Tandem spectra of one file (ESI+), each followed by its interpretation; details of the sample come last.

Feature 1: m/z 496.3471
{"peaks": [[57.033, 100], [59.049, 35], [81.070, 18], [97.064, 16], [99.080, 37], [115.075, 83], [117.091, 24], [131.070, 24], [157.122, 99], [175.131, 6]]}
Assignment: Likely formula C24H46O9 ([M+NH4]+, ion C24H50NO9+). Confidence 0.99. Retention time: 1049 s.

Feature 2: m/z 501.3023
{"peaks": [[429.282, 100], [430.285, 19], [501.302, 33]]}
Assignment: Likely formula C24H46O9 ([M+Na]+, ion C24H46NaO9+). Another ion of the same compound would help confirm this. Confidence 0.92. Retention time: 1050 s.

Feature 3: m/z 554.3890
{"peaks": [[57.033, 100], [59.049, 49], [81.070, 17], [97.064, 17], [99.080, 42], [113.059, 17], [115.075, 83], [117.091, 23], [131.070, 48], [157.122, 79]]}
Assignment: Likely formula C27H52O10 ([M+NH4]+, ion C27H56NO10+). Confidence 0.96. Retention time: 1058 s.

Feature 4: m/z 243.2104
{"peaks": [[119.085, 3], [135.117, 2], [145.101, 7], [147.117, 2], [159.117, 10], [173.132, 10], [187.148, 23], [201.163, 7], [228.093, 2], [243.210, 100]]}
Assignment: Ion formula C18H27+; adduct and structure open. Confidence 1.00. Retention time: 1072 s.
Candidates for C18H28O [M+H-H2O]+, with the chance of each: CCC=CCC=CCC=CC=CC(O)CC=CCC (in silico) 4%; CCC=CCC=CC=CC(O)CC=CCC=CCC (in silico) 3%; CCC=CCC=CCC=CCC=CC=CC(O)CC (in silico) 3%; other 90%

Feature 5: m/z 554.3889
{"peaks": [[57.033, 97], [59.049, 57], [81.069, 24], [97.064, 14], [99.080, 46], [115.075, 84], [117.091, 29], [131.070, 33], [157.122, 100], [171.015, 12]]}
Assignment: Main product ions: 157.122 C9H17O2+, 115.075 C6H11O2+, 57.033 C3H5O+. Likely formula C27H52O10 ([M+NH4]+, ion C27H56NO10+). Confidence 0.96. Retention time: 1101 s.

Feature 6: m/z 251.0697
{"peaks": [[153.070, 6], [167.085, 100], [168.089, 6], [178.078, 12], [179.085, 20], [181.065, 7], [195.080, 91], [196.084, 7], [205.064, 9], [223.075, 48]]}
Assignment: Ion formula C16H11O3+; adduct and structure open. Confidence 1.00. Retention time: 1104 s.

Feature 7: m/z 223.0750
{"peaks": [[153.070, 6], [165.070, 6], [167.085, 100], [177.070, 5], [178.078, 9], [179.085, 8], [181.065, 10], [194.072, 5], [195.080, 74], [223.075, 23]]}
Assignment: Main product ions: 195.080 C14H11O+, 181.065 C13H9O+, 179.085 C14H11+, 167.085 C13H11+. Ion formula C15H11O2+; adduct and structure open. Confidence 1.00. Retention time: 1106 s.

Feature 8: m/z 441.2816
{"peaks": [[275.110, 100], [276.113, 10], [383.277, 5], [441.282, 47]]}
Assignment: Likely formula C22H42O7 ([M+Na]+, ion C22H42NaO7+). Another ion of the same compound would help confirm this. Confidence 0.90. Retention time: 1112 s.

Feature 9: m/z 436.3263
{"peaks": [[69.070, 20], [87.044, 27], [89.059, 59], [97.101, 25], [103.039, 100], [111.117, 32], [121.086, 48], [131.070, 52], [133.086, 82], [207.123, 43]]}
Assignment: Likely formula C22H42O7 ([M+NH4]+, ion C22H46NO7+). Confidence 0.97. Retention time: 1114 s.

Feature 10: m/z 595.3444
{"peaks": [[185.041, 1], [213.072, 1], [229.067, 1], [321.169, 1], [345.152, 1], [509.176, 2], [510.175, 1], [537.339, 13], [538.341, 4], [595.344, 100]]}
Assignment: Likely formula C30H52O10 ([M+Na]+, ion C30H52NaO10+). Confidence 0.95. Retention time: 1128 s.
Candidates for C30H52O10 [M+Na]+, with the chance of each: CCCCCCCCc1ccc(OCCOCCOCCOCCOCCOCCOCCOCC(=O)O)cc1 34%; CC(C)(C)CC(C)(C)c1ccc(OCCOCCOCCOCCOCCOCCOCCOCC(=O)O)cc1 (in silico) 10%; other 56%

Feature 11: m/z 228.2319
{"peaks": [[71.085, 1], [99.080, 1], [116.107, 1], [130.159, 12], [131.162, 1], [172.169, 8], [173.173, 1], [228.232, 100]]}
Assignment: Likely formula C14H29NO ([M+H]+, ion C14H30NO+). Confidence 0.99. Retention time: 1143 s.

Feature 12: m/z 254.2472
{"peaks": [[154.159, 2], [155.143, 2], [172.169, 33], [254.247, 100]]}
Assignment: Assigned ions: 172.169 C10H22NO+, 155.143 C10H19O+, 154.159 C10H20N+. Ion formula C16H32NO+; adduct and structure open. Confidence 1.00. Retention time: 1157 s.

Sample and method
Source given for the study: environmental samples
MS platform: Q Exactive
Preparation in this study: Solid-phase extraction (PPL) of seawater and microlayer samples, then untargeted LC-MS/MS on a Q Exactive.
Extract: solid-phase extraction (PPL)
Material: filter
Setting: seaspray mesocosm
Data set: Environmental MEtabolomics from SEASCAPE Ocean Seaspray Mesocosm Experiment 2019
